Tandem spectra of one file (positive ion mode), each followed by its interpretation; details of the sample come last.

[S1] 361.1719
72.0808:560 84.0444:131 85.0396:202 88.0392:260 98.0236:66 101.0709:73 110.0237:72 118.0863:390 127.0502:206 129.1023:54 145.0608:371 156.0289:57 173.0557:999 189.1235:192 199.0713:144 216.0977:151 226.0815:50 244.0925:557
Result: Likely formula C14H24N4O7 ([M+H]+, ion C14H25N4O7+). Estimated probability 1.00. It comes off at 1.4 min.
Possible structures for C14H24N4O7 [M+H]+ (probability): CC(NC(=O)CNC(=O)C(N)CC(=O)O)C(=O)NC(C(=O)O)C(C)C (in silico), p=19%; none of these, p=81%

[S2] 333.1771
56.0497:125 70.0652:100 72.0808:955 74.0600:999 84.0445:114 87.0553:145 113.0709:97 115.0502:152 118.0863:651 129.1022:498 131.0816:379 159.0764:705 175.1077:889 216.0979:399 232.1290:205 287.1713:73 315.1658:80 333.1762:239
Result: Likely formula C13H24N4O6 ([M+H]+, ion C13H25N4O6+). Class: Polypeptides. Estimated probability 1.00. It comes off at 1.4 min.
Possible structures for C13H24N4O6 [M+H]+ (probability): CC(C)C(NC(=O)CNC(=O)CNC(=O)C(N)C(C)O)C(=O)O (in silico), p=23%; none of these, p=77%

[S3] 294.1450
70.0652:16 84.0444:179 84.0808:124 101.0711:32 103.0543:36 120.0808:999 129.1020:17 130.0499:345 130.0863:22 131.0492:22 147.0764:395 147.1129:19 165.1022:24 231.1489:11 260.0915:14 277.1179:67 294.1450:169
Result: Fragments: 277.1179 C14H17N2O4+, 147.0764 C5H11N2O3+, 130.0499 C5H8NO3+, 120.0808 C8H10N+, 84.0808 C5H10N+, 84.0444 C4H6NO+. Putatively Phe-Gln (C14H19N3O4, [M+H]+): NC(=O)CCC(NC(=O)C(N)Cc1ccccc1)C(=O)O. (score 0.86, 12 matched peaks). It comes off at 1.4 min.

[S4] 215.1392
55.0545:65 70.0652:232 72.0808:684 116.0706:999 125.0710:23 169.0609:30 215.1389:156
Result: Valylproline, C10H18N2O3, [M+H]+, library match (level 2). SMILES CC(C)C(N)C(=O)N1CCCC1C(=O)O Isomers are not excluded. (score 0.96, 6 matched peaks). It comes off at 1.4 min.

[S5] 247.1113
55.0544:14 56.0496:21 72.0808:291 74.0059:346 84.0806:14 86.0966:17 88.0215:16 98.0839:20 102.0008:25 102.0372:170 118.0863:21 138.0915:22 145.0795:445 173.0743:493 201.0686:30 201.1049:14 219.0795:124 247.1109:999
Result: Best ion formula, uncertain: C10H19N2O3S+. Estimated probability 0.66. It comes off at 1.4 min.

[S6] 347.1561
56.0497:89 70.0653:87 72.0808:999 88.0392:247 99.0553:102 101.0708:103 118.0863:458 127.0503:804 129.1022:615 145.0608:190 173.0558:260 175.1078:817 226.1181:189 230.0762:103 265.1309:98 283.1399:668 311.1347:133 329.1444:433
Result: Likely formula C13H22N4O7 ([M+H]+, ion C13H23N4O7+). Estimated probability 0.97. It comes off at 1.4 min.
Possible structures for C13H22N4O7 [M+H]+ (probability): CC(C)C(NC(=O)CNC(=O)C(CC(=O)O)NC(=O)CN)C(=O)O (in silico), p=17%; none of these, p=83%

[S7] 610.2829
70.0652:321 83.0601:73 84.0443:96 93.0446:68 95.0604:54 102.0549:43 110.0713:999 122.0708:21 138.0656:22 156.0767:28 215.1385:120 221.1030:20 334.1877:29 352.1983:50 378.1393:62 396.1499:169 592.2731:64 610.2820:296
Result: Likely formula C26H39N7O10 ([M+H]+, ion C26H40N7O10+). Estimated probability 0.97. It comes off at 1.4 min.
Possible structures for C26H39N7O10 [M+H]+ (probability): CC(C)C(NC(=O)C1CCCN1C(=O)C(Cc1cnc[nH]1)NC(=O)C(CCC(=O)O)NC(=O)C(N)CCC(=O)O)C(=O)O (in silico), p=20%; none of these, p=80%

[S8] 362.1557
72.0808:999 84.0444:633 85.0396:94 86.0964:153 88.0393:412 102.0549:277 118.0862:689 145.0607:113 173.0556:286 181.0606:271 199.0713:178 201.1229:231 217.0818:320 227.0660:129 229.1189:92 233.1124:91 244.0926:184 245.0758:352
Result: Assigned ions: 118.0862 C5H12NO2+, 88.0393 C3H6NO2+, 84.0444 C4H6NO+, 72.0808 C4H10N+. Likely formula C14H23N3O8 ([M+H]+, ion C14H24N3O8+). Estimated probability 0.98. It comes off at 1.4 min.
Possible structures for C14H23N3O8 [M+H]+ (probability): Glu-Asp-Val, CC(C)C(NC(=O)C(CC(=O)O)NC(=O)C(N)CCC(=O)O)C(=O)O, p=48%; none of these, p=52%

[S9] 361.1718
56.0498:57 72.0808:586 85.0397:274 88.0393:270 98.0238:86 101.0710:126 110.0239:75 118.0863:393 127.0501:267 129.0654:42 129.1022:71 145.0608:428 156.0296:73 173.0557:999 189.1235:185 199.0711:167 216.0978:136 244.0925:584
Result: Likely formula C14H24N4O7 ([M+H]+, ion C14H25N4O7+). Estimated probability 1.00. It comes off at 1.4 min.
Possible structures for C14H24N4O7 [M+H]+ (probability): CC(NC(=O)CNC(=O)C(N)CC(=O)O)C(=O)NC(C(=O)O)C(C)C (in silico), p=19%; none of these, p=81%

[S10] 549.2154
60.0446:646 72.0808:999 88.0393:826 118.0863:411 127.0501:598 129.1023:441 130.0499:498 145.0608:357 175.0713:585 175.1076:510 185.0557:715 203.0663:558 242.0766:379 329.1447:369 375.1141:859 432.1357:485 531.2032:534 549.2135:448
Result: Fragment formulas: 375.1141 C13H19N4O9+, 185.0557 C7H9N2O4+, 127.0501 C5H7N2O2+, 88.0393 C3H6NO2+, 72.0808 C4H10N+, 60.0446 C2H6NO+. Likely formula C20H32N6O12 ([M+H]+, ion C20H33N6O12+). Class: Polypeptides. Estimated probability 0.99. It comes off at 1.4 min.
Possible structures for C20H32N6O12 [M+H]+ (probability): CC(C)C(NC(=O)CNC(=O)C(CC(=O)O)NC(=O)CNC(=O)C(CO)NC(=O)C(N)CC(=O)O)C(=O)O (in silico), p=16%; none of these, p=84%

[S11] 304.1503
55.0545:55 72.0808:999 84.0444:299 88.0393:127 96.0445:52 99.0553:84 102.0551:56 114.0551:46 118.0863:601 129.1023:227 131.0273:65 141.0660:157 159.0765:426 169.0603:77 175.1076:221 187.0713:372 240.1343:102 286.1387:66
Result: Likely formula C12H21N3O6 ([M+H]+, ion C12H22N3O6+). Estimated probability 0.99. It comes off at 1.4 min.
Possible structures for C12H21N3O6 [M+H]+ (probability): Asp-Ala-Val, CC(NC(=O)C(N)CC(=O)O)C(=O)NC(C(=O)O)C(C)C, p=26%; none of these, p=74%

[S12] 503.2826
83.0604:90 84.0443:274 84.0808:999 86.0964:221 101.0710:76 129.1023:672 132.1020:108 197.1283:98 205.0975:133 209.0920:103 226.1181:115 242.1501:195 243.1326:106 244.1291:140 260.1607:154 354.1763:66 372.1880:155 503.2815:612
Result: Likely formula C21H38N6O8 ([M+H]+, ion C21H39N6O8+). Estimated probability 0.99. It comes off at 1.5 min.
Possible structures for C21H38N6O8 [M+H]+ (probability): CC(C)CC(NC(=O)C(CCC(N)=O)NC(=O)C(CCCCN)NC(=O)C(N)CC(=O)O)C(=O)O (in silico), p=12%; none of these, p=88%

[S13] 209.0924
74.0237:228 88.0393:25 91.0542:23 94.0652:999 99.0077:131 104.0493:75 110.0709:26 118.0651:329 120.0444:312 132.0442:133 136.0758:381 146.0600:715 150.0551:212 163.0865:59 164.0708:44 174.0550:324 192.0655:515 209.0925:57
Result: Assigned ions: 192.0655 C10H10NO3+, 174.0550 C10H8NO2+, 146.0600 C9H8NO+, 136.0758 C8H10NO+, 118.0651 C8H8N+, 94.0652 C6H8N+. Putatively Kynurenine (C10H12N2O3, [M+H]+): Nc1ccccc1C(=O)CC(N)C(=O)O. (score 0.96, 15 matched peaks). It comes off at 1.5 min.

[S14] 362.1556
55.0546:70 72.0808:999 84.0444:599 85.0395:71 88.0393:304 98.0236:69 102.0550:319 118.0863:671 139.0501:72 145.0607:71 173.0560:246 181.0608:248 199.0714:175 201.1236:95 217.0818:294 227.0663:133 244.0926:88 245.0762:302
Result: Peaks explained: 118.0863 C5H12NO2+, 102.0550 C4H8NO2+, 84.0444 C4H6NO+, 72.0808 C4H10N+. Likely formula C14H23N3O8 ([M+H]+, ion C14H24N3O8+). Estimated probability 0.99. It comes off at 1.5 min.
Possible structures for C14H23N3O8 [M+H]+ (probability): Glu-Asp-Val, CC(C)C(NC(=O)C(CC(=O)O)NC(=O)C(N)CCC(=O)O)C(=O)O, p=48%; none of these, p=52%

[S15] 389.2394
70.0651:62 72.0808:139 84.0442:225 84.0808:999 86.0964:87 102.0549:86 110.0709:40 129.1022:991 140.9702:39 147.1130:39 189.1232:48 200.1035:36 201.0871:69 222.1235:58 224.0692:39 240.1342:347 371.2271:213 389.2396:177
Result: Likely formula C17H32N4O6 ([M+H]+, ion C17H33N4O6+). Estimated probability 0.97. It comes off at 1.5 min.
Possible structures for C17H32N4O6 [M+H]+ (probability): Glu-Lys-Leu, CC(C)CC(NC(=O)C(CCCCN)NC(=O)C(N)CCC(=O)O)C(=O)O, p=15%; Glu-Lys-Ile, CCC(C)C(NC(=O)C(CCCCN)NC(=O)C(N)CCC(=O)O)C(=O)O, p=5%; none of these, p=80%

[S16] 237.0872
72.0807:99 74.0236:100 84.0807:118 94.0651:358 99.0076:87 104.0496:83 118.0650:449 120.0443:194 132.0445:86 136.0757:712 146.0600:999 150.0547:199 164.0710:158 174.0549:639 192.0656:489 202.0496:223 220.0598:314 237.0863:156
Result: Fragments: 174.0549 C10H8NO2+, 146.0600 C9H8NO+, 136.0757 C8H10NO+. Putatively Formylkynurenine (C11H12N2O4, [M+H]+): NC(CC(=O)c1ccccc1NC=O)C(=O)O. It comes off at 1.5 min.

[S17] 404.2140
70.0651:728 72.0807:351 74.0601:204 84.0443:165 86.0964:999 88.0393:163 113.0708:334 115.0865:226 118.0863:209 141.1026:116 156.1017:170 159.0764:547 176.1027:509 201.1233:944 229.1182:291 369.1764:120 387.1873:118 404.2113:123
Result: Likely formula C16H29N5O7 ([M+H]+, ion C16H30N5O7+). Estimated probability 0.97. It comes off at 1.5 min.
Possible structures for C16H29N5O7 [M+H]+ (probability): CCC(C)C(NC(=O)C(N)CC(=O)O)C(=O)NC(CCCNC(N)=O)C(=O)O (in silico), p=11%; CC(C)CC(NC(=O)C(N)CC(=O)O)C(=O)NC(CCCNC(N)=O)C(=O)O (in silico), p=3%; none of these, p=86%

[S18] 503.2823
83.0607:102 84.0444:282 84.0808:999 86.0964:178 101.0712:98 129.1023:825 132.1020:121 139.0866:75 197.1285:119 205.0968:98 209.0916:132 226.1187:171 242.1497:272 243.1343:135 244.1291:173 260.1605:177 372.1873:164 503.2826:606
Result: Fragments: 260.1605 C11H22N3O4+, 242.1497 C11H20N3O3+, 129.1023 C6H13N2O+, 86.0964 C5H12N+, 84.0808 C5H10N+, 84.0444 C4H6NO+. Likely formula C21H38N6O8 ([M+H]+, ion C21H39N6O8+). Class: Polypeptides. Estimated probability 0.99. It comes off at 1.5 min.
Possible structures for C21H38N6O8 [M+H]+ (probability): CC(C)CC(NC(=O)C(CCC(N)=O)NC(=O)C(CCCCN)NC(=O)C(N)CC(=O)O)C(=O)O (in silico), p=12%; none of these, p=88%

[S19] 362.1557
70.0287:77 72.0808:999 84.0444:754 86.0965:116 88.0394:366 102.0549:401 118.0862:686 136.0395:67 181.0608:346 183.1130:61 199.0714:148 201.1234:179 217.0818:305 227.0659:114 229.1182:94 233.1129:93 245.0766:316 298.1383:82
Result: Likely formula C14H23N3O8 ([M+H]+, ion C14H24N3O8+). Estimated probability 1.00. It comes off at 1.5 min.
Possible structures for C14H23N3O8 [M+H]+ (probability): Glu-Asp-Val, CC(C)C(NC(=O)C(CC(=O)O)NC(=O)C(N)CCC(=O)O)C(=O)O, p=48%; none of these, p=52%

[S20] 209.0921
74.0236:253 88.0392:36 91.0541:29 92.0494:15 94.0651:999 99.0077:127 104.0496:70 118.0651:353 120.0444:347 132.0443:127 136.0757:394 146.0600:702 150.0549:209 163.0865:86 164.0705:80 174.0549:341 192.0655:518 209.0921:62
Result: Main product ions: 146.0600 C9H8NO+, 94.0651 C6H8N+. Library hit: Kynurenine; C10H12N2O3; [M+H]+; OC(=O)C(N)CC(=O)c1ccccc1N. Regioisomers cannot be ruled out by MS2. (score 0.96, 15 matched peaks). It comes off at 1.5 min.

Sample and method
Sample origin: Homo sapiens
MS platform: Q Exactive
Run details: treatment: before Trikafta; clinical group: cystic fibrosis
Dataset: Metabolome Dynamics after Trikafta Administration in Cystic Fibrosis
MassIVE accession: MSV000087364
